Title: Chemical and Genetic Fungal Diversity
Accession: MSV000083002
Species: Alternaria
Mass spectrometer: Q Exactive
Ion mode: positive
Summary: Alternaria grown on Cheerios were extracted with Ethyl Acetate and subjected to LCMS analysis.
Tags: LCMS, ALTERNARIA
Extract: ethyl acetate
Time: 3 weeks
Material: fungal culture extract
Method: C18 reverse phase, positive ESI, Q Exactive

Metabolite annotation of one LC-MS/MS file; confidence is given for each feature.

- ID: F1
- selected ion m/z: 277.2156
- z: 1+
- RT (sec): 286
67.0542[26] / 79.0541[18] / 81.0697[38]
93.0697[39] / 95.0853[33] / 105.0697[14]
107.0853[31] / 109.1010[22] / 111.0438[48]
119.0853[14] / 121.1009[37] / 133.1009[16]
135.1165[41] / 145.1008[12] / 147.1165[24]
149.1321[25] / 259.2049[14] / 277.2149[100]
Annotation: Composition C18H29O2+; not identified further.
Peaks: 277.2149 C18H29O2+ precursor; 259.2049 C18H27O+ loss of H2O; 149.1321 C11H17+ loss of C7H12O2; 147.1165 C11H15+ loss of C7H14O2; 145.1008 C11H13+ loss of C7H16O2; 135.1165 C10H15+ loss of C8H14O2; 119.0853 C9H11+ loss of C9H18O2; 111.0438 C6H7O2+ loss of C12H22; 109.1010 C8H13+ loss of C10H16O2; 107.0853 C8H11+ loss of C10H18O2; 105.0697 C8H9+ loss of C10H20O2; 95.0853 C7H11+ loss of C11H18O2; 93.0697 C7H9+ loss of C11H20O2; 81.0697 C6H9+ loss of C12H20O2; 79.0541 C6H7+ loss of C12H22O2; 67.0542 C5H7+

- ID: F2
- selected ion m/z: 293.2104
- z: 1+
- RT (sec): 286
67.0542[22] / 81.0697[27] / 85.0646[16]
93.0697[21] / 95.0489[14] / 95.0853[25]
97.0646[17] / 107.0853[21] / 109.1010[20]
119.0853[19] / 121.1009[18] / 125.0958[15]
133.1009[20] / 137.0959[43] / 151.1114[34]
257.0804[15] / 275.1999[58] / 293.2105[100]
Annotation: Composition C18H29O3+; not identified further.
Peaks: 293.2105 C18H29O3+ precursor; 275.1999 C18H27O2+ loss of H2O; 151.1114 C10H15O+ loss of C8H14O2; 137.0959 C9H13O+ loss of C9H16O2; 125.0958 C8H13O+ loss of C10H16O2; 119.0853 C9H11+ loss of C9H18O3; 109.1010 C8H13+ loss of C10H16O3; 107.0853 C8H11+ loss of C10H18O3; 97.0646 C6H9O+ loss of C12H20O2; 95.0853 C7H11+ loss of C11H18O3; 95.0489 C6H7O+ loss of C12H22O2; 93.0697 C7H9+; 85.0646 C5H9O+; 81.0697 C6H9+; 67.0542 C5H7+

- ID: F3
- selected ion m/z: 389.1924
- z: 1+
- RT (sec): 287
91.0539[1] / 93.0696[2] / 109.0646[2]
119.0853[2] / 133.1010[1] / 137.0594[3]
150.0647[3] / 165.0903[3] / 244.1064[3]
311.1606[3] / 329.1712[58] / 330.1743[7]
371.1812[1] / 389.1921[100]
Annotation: Likely formula C20H30O6 ([M+Na]+, ion C20H30NaO6+).
Peaks: 389.1921 C20H30NaO6+ precursor; 329.1712 C18H26NaO4+ loss of C2H4O2; 311.1606 C18H24NaO3+ loss of C2H6O3; 165.0903 C10H13O2+; 137.0594 C8H9O2+
Possible structures for C20H30O6 [M+Na]+ (probability): CC=CC(CC1C(=O)C=CC1(O)CCCCCCCC(=O)O)OC(C)=O (0.19); CCC1=C(COC(C)=O)C(=O)C(C)(C=C(C)C(OC(C)=O)C(C)CC)O1 (0.10); something else (0.71)

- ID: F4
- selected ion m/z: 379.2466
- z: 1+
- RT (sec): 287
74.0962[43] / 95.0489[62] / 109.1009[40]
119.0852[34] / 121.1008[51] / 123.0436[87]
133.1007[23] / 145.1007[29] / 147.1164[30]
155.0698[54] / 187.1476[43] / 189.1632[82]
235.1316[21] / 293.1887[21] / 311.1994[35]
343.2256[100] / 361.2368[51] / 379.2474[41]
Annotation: Likely formula C22H34O5 ([M+H]+, ion C22H35O5+). Class: Prenol lipids.
Peaks: 379.2474 C22H35O5+ precursor; 361.2368 C22H33O4+ loss of H2O; 343.2256 C22H31O3+ loss of 2 H2O; 311.1994 C21H27O2+ loss of CH8O3; 293.1887 C21H25O+ loss of CH10O4; 235.1316 C14H19O3+ loss of C8H16O2; 189.1632 C14H21+ loss of C8H14O5; 187.1476 C14H19+ loss of C8H16O5; 155.0698 C8H11O3+; 147.1164 C11H15+; 145.1007 C11H13+; 123.0436 C7H7O2+; 119.0852 C9H11+; 109.1009 C8H13+; 95.0489 C6H7O+

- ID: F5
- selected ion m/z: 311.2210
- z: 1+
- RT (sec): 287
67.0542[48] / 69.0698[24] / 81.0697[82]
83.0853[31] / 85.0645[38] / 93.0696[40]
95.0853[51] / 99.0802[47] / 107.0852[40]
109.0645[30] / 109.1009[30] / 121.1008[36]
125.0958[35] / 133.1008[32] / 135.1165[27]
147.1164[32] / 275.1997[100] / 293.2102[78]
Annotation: Composition C18H31O4+; not identified further. Class: Fatty Acyls.
Peaks: 293.2102 C18H29O3+ loss of H2O; 275.1997 C18H27O2+ loss of 2 H2O; 147.1164 C11H15+ loss of C7H16O4; 135.1165 C10H15+ loss of C8H16O4; 125.0958 C8H13O+ loss of C10H18O3; 109.1009 C8H13+; 109.0645 C7H9O+; 107.0852 C8H11+; 99.0802 C6H11O+; 95.0853 C7H11+; 93.0696 C7H9+; 85.0645 C5H9O+; 83.0853 C6H11+; 81.0697 C6H9+; 69.0698 C5H9+; 67.0542 C5H7+

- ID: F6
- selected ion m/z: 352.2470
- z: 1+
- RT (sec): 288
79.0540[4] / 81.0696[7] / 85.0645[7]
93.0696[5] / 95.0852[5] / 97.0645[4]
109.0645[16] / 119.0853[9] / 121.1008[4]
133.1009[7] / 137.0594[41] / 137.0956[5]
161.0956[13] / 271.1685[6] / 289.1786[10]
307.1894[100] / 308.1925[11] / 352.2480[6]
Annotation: Composition C20H34NO4+; not identified further.
Peaks: 352.2480 C20H34NO4+ precursor; 307.1894 C18H27O4+ loss of C2H7N; 289.1786 C18H25O3+ loss of C2H9NO; 271.1685 C18H23O2+ loss of C2H11NO2; 161.0956 C11H13O+ loss of C9H21NO3; 137.0956 C9H13O+; 137.0594 C8H9O2+; 119.0853 C9H11+; 109.0645 C7H9O+; 95.0852 C7H11+; 93.0696 C7H9+; 85.0645 C5H9O+; 81.0696 C6H9+; 79.0540 C6H7+

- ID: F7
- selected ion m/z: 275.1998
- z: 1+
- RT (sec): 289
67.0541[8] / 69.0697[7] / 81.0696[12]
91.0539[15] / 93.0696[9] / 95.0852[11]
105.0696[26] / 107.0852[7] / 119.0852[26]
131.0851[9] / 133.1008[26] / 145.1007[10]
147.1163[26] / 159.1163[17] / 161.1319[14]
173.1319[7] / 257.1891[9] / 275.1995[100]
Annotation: Composition C18H27O2+; not identified further. Class: Fatty Acyls. Possibly formed in the source.
Peaks: 275.1995 C18H27O2+ precursor; 257.1891 C18H25O+ loss of H2O; 173.1319 C13H17+ loss of C5H10O2; 161.1319 C12H17+ loss of C6H10O2; 159.1163 C12H15+ loss of C6H12O2; 147.1163 C11H15+ loss of C7H12O2; 145.1007 C11H13+ loss of C7H14O2; 131.0851 C10H11+ loss of C8H16O2; 119.0852 C9H11+ loss of C9H16O2; 107.0852 C8H11+ loss of C10H16O2; 105.0696 C8H9+ loss of C10H18O2; 95.0852 C7H11+ loss of C11H16O2; 93.0696 C7H9+ loss of C11H18O2; 91.0539 C7H7+ loss of C11H20O2; 81.0696 C6H9+ loss of C12H18O2; 69.0697 C5H9+; 67.0541 C5H7+

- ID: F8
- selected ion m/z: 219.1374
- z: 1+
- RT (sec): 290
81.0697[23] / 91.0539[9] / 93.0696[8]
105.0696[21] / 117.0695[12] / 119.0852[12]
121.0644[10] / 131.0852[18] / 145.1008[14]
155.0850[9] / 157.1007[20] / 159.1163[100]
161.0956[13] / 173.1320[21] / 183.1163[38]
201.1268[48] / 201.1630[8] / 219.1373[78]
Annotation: Composition C14H19O2+; not identified further.
Peaks: 219.1373 C14H19O2+ precursor; 201.1268 C14H17O+ loss of H2O; 183.1163 C14H15+ loss of 2 H2O; 173.1320 C13H17+ loss of CH2O2; 161.0956 C11H13O+ loss of C3H6O; 159.1163 C12H15+ loss of C2H4O2; 157.1007 C12H13+ loss of C2H6O2; 155.0850 C12H11+ loss of C2H8O2; 145.1008 C11H13+ loss of C3H6O2; 131.0852 C10H11+ loss of C4H8O2; 121.0644 C8H9O+ loss of C6H10O; 119.0852 C9H11+ loss of C5H8O2; 117.0695 C9H9+ loss of C5H10O2; 105.0696 C8H9+ loss of C6H10O2; 93.0696 C7H9+ loss of C7H10O2; 91.0539 C7H7+ loss of C7H12O2; 81.0697 C6H9+ loss of C8H10O2

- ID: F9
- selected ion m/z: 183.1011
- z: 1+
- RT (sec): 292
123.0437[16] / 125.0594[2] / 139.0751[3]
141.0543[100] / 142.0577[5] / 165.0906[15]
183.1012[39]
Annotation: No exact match. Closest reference: 2-Methyl-5-(prop-1-en-2-yl)cyclohex-3-enone, C=C(C)C1C=CC(C)C(=O)C1 ([M+H]+ 151.1117), shifted by +31.9898 (+O2). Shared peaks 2, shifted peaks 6. Likely C10H14O3, observed as [M+H]+. Suggests two more oxygens. Treat the relationship as a lead only.
Peaks: 183.1012 C10H15O3+ precursor; 165.0906 C10H13O2+ loss of H2O; 141.0543 C7H9O3+ loss of C3H6; 139.0751 C8H11O2+ loss of C2H4O; 125.0594 C7H9O2+ loss of C3H6O; 123.0437 C7H7O2+ loss of C3H8O

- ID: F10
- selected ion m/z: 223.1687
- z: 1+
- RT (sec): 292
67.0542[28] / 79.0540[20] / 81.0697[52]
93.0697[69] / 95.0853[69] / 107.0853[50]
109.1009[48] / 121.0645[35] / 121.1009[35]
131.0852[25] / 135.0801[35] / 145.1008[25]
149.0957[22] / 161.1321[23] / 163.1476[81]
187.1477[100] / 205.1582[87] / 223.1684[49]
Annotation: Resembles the [M+H-H2O]+ spectrum of 5-hydroxyculmorin (CC1(C)C(O)CCC2(C)C3C(O)CC2(C)C(O)C31, m/z 237.1849); the precursor differs by -CH2. 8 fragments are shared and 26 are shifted. Ion formula C14H23O2+. The scaffold is a hypothesis.
Peaks: 223.1684 C14H23O2+ precursor; 205.1582 C14H21O+ loss of H2O; 187.1477 C14H19+ loss of 2 H2O; 163.1476 C12H19+ loss of C2H4O2; 161.1321 C12H17+ loss of C2H6O2; 149.0957 C10H13O+ loss of C4H10O; 145.1008 C11H13+ loss of C3H10O2; 135.0801 C9H11O+ loss of C5H12O; 121.0645 C8H9O+ loss of C6H14O; 109.1009 C8H13+ loss of C6H10O2; 107.0853 C8H11+ loss of C6H12O2; 95.0853 C7H11+ loss of C7H12O2; 93.0697 C7H9+ loss of C7H14O2; 81.0697 C6H9+ loss of C8H14O2; 79.0540 C6H7+ loss of C8H16O2; 67.0542 C5H7+ loss of C9H16O2

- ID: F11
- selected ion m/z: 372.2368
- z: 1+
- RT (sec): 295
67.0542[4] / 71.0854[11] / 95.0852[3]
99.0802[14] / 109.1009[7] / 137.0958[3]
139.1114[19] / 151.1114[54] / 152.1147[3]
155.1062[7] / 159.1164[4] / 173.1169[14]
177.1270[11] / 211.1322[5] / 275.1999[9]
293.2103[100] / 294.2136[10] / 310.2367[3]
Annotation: Composition C19H34NO6+; not identified further. Another ion of the same compound would help confirm this.
Peaks: 293.2103 C18H29O3+ loss of CH5NO3; 275.1999 C18H27O2+ loss of CH7NO4; 211.1322 C12H19O3+ loss of C7H15NO3; 177.1270 C12H17O+ loss of C7H17NO5; 173.1169 C9H17O3+ loss of C10H17NO3; 155.1062 C9H15O2+; 151.1114 C10H15O+; 139.1114 C9H15O+; 109.1009 C8H13+; 99.0802 C6H11O+; 71.0854 C5H11+

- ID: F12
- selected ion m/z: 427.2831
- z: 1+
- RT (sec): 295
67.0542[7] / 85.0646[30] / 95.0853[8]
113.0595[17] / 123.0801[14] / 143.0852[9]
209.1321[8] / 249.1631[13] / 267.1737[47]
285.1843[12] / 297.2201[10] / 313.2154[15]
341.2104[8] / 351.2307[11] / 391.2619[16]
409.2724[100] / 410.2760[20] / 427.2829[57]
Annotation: Composition C27H39O4+; not identified further. Class: Steroids and steroid derivatives.
Peaks: 427.2829 C27H39O4+ precursor; 409.2724 C27H37O3+ loss of H2O; 391.2619 C27H35O2+ loss of 2 H2O; 351.2307 C24H31O2+ loss of C3H8O2; 341.2104 C22H29O3+ loss of C5H10O; 313.2154 C21H29O2+ loss of C6H10O2; 297.2201 C21H29O+ loss of C6H10O3; 285.1843 C19H25O2+ loss of C8H14O2; 267.1737 C19H23O+ loss of C8H16O3; 249.1631 C19H21+ loss of C8H18O4; 209.1321 C16H17+; 143.0852 C11H11+; 123.0801 C8H11O+; 113.0595 C6H9O2+; 95.0853 C7H11+; 85.0646 C5H9O+; 67.0542 C5H7+

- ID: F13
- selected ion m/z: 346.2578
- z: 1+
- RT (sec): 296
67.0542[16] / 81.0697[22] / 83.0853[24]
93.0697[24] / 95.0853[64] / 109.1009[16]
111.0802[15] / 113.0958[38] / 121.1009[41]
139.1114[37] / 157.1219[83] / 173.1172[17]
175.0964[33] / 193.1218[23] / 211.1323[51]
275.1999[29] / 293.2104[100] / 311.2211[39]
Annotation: Likely formula C18H32O5 ([M+NH4]+, ion C18H36NO5+).
Peaks: 311.2211 C18H31O4+ loss of H2O + NH3; 293.2104 C18H29O3+ loss of 2 H2O + NH3; 275.1999 C18H27O2+ loss of H9NO3; 175.0964 C8H15O4+ loss of C10H21NO; 173.1172 C9H17O3+ loss of C9H19NO2; 157.1219 C9H17O2+ loss of C9H19NO3; 139.1114 C9H15O+; 113.0958 C7H13O+; 111.0802 C7H11O+; 109.1009 C8H13+; 95.0853 C7H11+; 93.0697 C7H9+; 83.0853 C6H11+; 81.0697 C6H9+; 67.0542 C5H7+

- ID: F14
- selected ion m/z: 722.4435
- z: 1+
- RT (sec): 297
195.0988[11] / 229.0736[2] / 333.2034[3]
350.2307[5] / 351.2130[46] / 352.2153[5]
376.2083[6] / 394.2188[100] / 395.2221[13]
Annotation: No annotation.

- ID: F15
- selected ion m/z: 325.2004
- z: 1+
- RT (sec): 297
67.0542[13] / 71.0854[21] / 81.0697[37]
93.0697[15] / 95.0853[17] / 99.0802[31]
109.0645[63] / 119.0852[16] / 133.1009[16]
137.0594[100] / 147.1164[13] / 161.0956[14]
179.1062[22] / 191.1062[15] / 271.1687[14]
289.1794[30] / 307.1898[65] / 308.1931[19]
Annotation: Composition C18H29O5+; not identified further.
Peaks: 307.1898 C18H27O4+ loss of H2O; 289.1794 C18H25O3+ loss of 2 H2O; 271.1687 C18H23O2+ loss of 3 H2O; 191.1062 C12H15O2+ loss of C6H14O3; 179.1062 C11H15O2+ loss of C7H14O3; 161.0956 C11H13O+ loss of C7H16O4; 147.1164 C11H15+ loss of C7H14O5; 137.0594 C8H9O2+ loss of C10H20O3; 119.0852 C9H11+; 109.0645 C7H9O+; 99.0802 C6H11O+; 95.0853 C7H11+; 93.0697 C7H9+; 81.0697 C6H9+; 71.0854 C5H11+; 67.0542 C5H7+

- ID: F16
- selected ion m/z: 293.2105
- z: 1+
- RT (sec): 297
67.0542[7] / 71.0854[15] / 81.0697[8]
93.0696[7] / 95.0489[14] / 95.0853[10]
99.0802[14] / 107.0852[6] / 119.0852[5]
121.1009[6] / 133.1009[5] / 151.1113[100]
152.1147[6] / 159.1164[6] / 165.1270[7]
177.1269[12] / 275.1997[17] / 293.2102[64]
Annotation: Level 3: related to FA 18:3;O, with -H2 (-2.0157 Da). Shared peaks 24, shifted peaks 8. That gives C18H28O3 ([M+H]+). The link is tentative. May be an in-source fragment of F11.
Peaks: 293.2102 C18H29O3+ precursor; 275.1997 C18H27O2+ loss of H2O; 177.1269 C12H17O+ loss of C6H12O2; 165.1270 C11H17O+ loss of C7H12O2; 159.1164 C12H15+ loss of C6H14O3; 151.1113 C10H15O+ loss of C8H14O2; 119.0852 C9H11+ loss of C9H18O3; 107.0852 C8H11+ loss of C10H18O3; 99.0802 C6H11O+ loss of C12H18O2; 95.0853 C7H11+ loss of C11H18O3; 95.0489 C6H7O+ loss of C12H22O2; 93.0696 C7H9+; 81.0697 C6H9+; 71.0854 C5H11+; 67.0542 C5H7+

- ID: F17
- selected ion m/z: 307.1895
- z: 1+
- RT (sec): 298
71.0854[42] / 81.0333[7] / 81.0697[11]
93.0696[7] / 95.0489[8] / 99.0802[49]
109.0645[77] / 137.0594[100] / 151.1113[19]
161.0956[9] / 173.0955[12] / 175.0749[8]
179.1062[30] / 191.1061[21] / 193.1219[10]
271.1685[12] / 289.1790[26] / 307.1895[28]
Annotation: Composition C18H27O4+; not identified further.
Peaks: 307.1895 C18H27O4+ precursor; 289.1790 C18H25O3+ loss of H2O; 271.1685 C18H23O2+ loss of 2 H2O; 193.1219 C12H17O2+ loss of C6H10O2; 191.1061 C12H15O2+ loss of C6H12O2; 179.1062 C11H15O2+ loss of C7H12O2; 175.0749 C11H11O2+ loss of C7H16O2; 173.0955 C12H13O+ loss of C6H14O3; 161.0956 C11H13O+ loss of C7H14O3; 151.1113 C10H15O+ loss of C8H12O3; 137.0594 C8H9O2+ loss of C10H18O2; 109.0645 C7H9O+ loss of C11H18O3; 99.0802 C6H11O+; 95.0489 C6H7O+; 93.0696 C7H9+; 81.0697 C6H9+; 81.0333 C5H5O+; 71.0854 C5H11+

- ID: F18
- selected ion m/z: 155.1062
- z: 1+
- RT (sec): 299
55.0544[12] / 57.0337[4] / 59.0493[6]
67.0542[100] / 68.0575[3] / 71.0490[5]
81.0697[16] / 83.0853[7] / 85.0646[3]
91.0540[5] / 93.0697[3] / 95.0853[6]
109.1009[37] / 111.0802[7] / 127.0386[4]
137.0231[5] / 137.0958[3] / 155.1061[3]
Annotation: Composition C9H15O2+; not identified further.
Peaks: 155.1061 C9H15O2+ precursor; 111.0802 C7H11O+ loss of C2H4O; 109.1009 C8H13+ loss of CH2O2; 95.0853 C7H11+ loss of C2H4O2; 91.0540 C7H7+ loss of C2H8O2; 83.0853 C6H11+ loss of C3H4O2; 81.0697 C6H9+ loss of C3H6O2; 71.0490 C4H7O+ loss of C5H8O; 67.0542 C5H7+ loss of C4H8O2; 59.0493 C3H7O+ loss of C6H8O; 55.0544 C4H7+ loss of C5H8O2

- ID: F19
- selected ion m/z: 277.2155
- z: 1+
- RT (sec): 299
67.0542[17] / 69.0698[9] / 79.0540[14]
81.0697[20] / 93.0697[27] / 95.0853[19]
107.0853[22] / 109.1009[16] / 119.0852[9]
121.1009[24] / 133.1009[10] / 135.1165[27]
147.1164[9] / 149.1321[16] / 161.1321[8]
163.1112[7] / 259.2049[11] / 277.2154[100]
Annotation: Composition C18H29O2+; not identified further.
Peaks: 277.2154 C18H29O2+ precursor; 259.2049 C18H27O+ loss of H2O; 163.1112 C11H15O+ loss of C7H14O; 161.1321 C12H17+ loss of C6H12O2; 149.1321 C11H17+ loss of C7H12O2; 147.1164 C11H15+ loss of C7H14O2; 135.1165 C10H15+ loss of C8H14O2; 119.0852 C9H11+ loss of C9H18O2; 109.1009 C8H13+ loss of C10H16O2; 107.0853 C8H11+ loss of C10H18O2; 95.0853 C7H11+ loss of C11H18O2; 93.0697 C7H9+ loss of C11H20O2; 81.0697 C6H9+ loss of C12H20O2; 79.0540 C6H7+ loss of C12H22O2; 69.0698 C5H9+; 67.0542 C5H7+

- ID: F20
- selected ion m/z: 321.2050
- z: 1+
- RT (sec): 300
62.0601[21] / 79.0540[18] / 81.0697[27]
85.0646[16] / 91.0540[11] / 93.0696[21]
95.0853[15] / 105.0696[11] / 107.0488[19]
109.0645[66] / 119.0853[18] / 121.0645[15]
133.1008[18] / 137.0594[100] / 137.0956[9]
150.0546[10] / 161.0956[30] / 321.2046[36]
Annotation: Composition C19H29O4+; not identified further.
Peaks: 321.2046 C19H29O4+ precursor; 161.0956 C11H13O+ loss of C8H16O3; 137.0956 C9H13O+ loss of C10H16O3; 137.0594 C8H9O2+ loss of C11H20O2; 121.0645 C8H9O+; 119.0853 C9H11+; 109.0645 C7H9O+; 107.0488 C7H7O+; 105.0696 C8H9+; 95.0853 C7H11+; 93.0696 C7H9+; 91.0540 C7H7+; 85.0646 C5H9O+; 81.0697 C6H9+; 79.0540 C6H7+

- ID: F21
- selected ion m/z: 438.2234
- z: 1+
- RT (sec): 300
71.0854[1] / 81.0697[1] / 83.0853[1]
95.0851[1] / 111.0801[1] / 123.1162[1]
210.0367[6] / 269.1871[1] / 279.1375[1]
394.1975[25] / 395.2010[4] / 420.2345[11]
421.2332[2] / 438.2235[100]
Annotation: Likely formula C24H33NO5 ([M+Na]+, ion C24H33NNaO5+).
Peaks: 438.2235 C24H33NNaO5+ precursor; 394.1975 C22H29NNaO4+ loss of C2H4O; 210.0367 C7H9NNaO5+

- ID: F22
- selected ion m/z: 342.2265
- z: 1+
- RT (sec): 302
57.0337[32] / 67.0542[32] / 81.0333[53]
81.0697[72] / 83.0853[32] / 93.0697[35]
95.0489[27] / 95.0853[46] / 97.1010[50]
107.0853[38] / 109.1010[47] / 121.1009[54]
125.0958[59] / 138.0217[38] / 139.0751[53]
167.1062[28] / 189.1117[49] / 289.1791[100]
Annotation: Composition C18H32NO5+; not identified further.
Peaks: 289.1791 C18H25O3+ loss of 2 H2O + NH3; 189.1117 C9H17O4+ loss of C9H15NO; 167.1062 C10H15O2+ loss of C8H17NO3; 139.0751 C8H11O2+; 125.0958 C8H13O+; 109.1010 C8H13+; 107.0853 C8H11+; 97.1010 C7H13+; 95.0853 C7H11+; 95.0489 C6H7O+; 93.0697 C7H9+; 83.0853 C6H11+; 81.0697 C6H9+; 81.0333 C5H5O+; 67.0542 C5H7+; 57.0337 C3H5O+

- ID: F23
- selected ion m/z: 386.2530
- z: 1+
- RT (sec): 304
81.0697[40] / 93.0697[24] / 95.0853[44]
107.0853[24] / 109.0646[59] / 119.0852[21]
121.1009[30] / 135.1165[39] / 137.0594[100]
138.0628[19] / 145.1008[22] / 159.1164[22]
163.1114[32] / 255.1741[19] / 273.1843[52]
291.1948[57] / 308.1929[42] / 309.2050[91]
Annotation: Likely formula C20H32O6 ([M+NH4]+, ion C20H36NO6+).
Peaks: 309.2050 C18H29O4+ loss of C2H7NO2; 291.1948 C18H27O3+ loss of C2H9NO3; 273.1843 C18H25O2+ loss of C2H11NO4; 255.1741 C18H23O+ loss of C2H13NO5; 163.1114 C11H15O+; 159.1164 C12H15+; 145.1008 C11H13+; 137.0594 C8H9O2+; 135.1165 C10H15+; 119.0852 C9H11+; 109.0646 C7H9O+; 107.0853 C8H11+; 95.0853 C7H11+; 93.0697 C7H9+; 81.0697 C6H9+

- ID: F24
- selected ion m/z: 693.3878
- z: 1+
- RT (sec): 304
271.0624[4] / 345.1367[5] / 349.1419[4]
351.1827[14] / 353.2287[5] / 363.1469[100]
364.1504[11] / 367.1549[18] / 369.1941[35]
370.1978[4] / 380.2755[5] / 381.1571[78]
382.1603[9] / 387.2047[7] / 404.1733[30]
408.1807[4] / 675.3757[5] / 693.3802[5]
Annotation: Not annotated.

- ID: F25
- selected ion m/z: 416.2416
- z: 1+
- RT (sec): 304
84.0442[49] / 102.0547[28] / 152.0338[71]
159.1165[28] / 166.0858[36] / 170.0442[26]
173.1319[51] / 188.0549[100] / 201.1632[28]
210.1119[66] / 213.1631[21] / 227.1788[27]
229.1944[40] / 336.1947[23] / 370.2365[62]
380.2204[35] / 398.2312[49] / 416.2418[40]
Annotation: Likely formula C24H33NO5 ([M+H]+, ion C24H34NO5+).
Peaks: 416.2418 C24H34NO5+ precursor; 398.2312 C24H32NO4+ loss of H2O; 380.2204 C24H30NO3+ loss of 2 H2O; 370.2365 C23H32NO3+ loss of CH2O2; 336.1947 C22H26NO2+ loss of C2H8O3; 229.1944 C17H25+ loss of C7H9NO5; 227.1788 C17H23+ loss of C7H11NO5; 213.1631 C16H21+; 210.1119 C11H16NO3+; 201.1632 C15H21+; 188.0549 C7H10NO5+; 173.1319 C13H17+; 170.0442 C7H8NO4+; 166.0858 C9H12NO2+; 159.1165 C12H15+; 152.0338 C7H6NO3+; 102.0547 C4H8NO2+; 84.0442 C4H6NO+

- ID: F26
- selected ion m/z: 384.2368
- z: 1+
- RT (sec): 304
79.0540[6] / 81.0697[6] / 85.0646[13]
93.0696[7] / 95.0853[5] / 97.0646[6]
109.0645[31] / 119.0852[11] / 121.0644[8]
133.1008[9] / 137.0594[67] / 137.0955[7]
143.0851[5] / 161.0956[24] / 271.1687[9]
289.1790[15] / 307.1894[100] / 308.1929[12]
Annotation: Likely formula C20H30O6 ([M+NH4]+, ion C20H34NO6+).
Peaks: 307.1894 C18H27O4+ loss of C2H7NO2; 289.1790 C18H25O3+ loss of C2H9NO3; 271.1687 C18H23O2+ loss of C2H11NO4; 161.0956 C11H13O+; 143.0851 C11H11+; 137.0955 C9H13O+; 137.0594 C8H9O2+; 121.0644 C8H9O+; 119.0852 C9H11+; 109.0645 C7H9O+; 97.0646 C6H9O+; 95.0853 C7H11+; 93.0696 C7H9+; 85.0646 C5H9O+; 81.0697 C6H9+; 79.0540 C6H7+

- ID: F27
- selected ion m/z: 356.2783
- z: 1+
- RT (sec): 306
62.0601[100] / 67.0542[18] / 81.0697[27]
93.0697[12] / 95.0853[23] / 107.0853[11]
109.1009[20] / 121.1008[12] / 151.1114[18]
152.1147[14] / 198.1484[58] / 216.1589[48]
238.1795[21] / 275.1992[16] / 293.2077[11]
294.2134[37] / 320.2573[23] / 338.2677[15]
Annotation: Composition C20H38NO4+; not identified further.
Peaks: 338.2677 C20H36NO3+ loss of H2O; 320.2573 C20H34NO2+ loss of 2 H2O; 275.1992 C18H27O2+ loss of C2H11NO2; 238.1795 C14H24NO2+ loss of C6H14O2; 216.1589 C11H22NO3+ loss of C9H16O; 198.1484 C11H20NO2+ loss of C9H18O2; 151.1114 C10H15O+; 109.1009 C8H13+; 107.0853 C8H11+; 95.0853 C7H11+; 93.0697 C7H9+; 81.0697 C6H9+; 67.0542 C5H7+; 62.0601 C2H8NO+

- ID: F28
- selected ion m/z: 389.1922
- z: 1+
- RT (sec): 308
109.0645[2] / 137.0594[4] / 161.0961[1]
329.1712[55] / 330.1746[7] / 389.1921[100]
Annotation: Likely formula C20H30O6 ([M+Na]+, ion C20H30NaO6+).
Peaks: 389.1921 C20H30NaO6+ precursor; 329.1712 C18H26NaO4+ loss of C2H4O2; 137.0594 C8H9O2+
Possible structures for C20H30O6 [M+Na]+ (probability): CC=CC(CC1C(=O)C=CC1(O)CCCCCCCC(=O)O)OC(C)=O (0.19); CCC1=C(COC(C)=O)C(=O)C(C)(C=C(C)C(OC(C)=O)C(C)CC)O1 (0.10); something else (0.71)

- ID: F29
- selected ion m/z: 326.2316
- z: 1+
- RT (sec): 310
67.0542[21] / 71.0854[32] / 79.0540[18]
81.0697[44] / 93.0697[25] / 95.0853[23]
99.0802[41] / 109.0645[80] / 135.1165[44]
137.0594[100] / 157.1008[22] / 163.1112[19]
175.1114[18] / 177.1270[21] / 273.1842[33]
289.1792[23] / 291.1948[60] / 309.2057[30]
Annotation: Likely formula C18H28O4 ([M+NH4]+, ion C18H32NO4+).
Peaks: 309.2057 C18H29O4+ loss of NH3; 291.1948 C18H27O3+ loss of H2O + NH3; 273.1842 C18H25O2+ loss of 2 H2O + NH3; 177.1270 C12H17O+ loss of C6H15NO3; 175.1114 C12H15O+ loss of C6H17NO3; 163.1112 C11H15O+ loss of C7H17NO3; 157.1008 C12H13+ loss of C6H19NO4; 137.0594 C8H9O2+ loss of C10H23NO2; 135.1165 C10H15+ loss of C8H17NO4; 109.0645 C7H9O+; 99.0802 C6H11O+; 95.0853 C7H11+; 93.0697 C7H9+; 81.0697 C6H9+; 79.0540 C6H7+; 71.0854 C5H11+; 67.0542 C5H7+
